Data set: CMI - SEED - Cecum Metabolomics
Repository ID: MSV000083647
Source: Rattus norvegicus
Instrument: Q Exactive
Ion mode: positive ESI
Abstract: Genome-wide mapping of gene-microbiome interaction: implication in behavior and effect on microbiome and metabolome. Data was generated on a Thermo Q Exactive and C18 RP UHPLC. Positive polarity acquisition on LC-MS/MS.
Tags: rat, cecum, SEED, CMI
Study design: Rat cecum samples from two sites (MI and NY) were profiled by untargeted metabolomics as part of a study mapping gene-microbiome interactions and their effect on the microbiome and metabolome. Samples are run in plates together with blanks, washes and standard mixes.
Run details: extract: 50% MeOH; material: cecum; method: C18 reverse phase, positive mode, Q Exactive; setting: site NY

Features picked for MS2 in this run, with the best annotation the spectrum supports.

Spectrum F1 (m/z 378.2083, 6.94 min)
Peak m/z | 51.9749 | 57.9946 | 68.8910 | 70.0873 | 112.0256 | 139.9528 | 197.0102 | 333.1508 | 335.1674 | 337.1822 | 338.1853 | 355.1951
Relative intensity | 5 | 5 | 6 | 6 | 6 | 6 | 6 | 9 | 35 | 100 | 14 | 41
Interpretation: Unassigned.

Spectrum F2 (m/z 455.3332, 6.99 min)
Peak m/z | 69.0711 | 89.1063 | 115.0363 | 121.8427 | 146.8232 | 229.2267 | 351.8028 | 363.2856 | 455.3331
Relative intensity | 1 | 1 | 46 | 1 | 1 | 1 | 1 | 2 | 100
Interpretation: Likely formula C24H48O6 ([M+Na]+, ion C24H48NaO6+). (p = 0.99)

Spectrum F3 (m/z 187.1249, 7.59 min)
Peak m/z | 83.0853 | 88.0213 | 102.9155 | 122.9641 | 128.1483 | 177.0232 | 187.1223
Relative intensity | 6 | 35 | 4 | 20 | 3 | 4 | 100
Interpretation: No annotation.

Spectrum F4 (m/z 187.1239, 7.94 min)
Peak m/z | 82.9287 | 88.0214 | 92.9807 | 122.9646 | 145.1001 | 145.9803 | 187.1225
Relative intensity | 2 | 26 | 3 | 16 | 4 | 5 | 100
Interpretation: Unknown.

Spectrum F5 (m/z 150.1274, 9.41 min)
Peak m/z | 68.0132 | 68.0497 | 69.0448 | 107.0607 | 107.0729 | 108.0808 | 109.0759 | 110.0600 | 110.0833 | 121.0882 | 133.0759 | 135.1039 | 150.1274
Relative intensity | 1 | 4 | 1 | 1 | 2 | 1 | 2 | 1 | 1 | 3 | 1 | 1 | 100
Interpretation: Composition C10H16N+; not identified further. (p = 0.98)
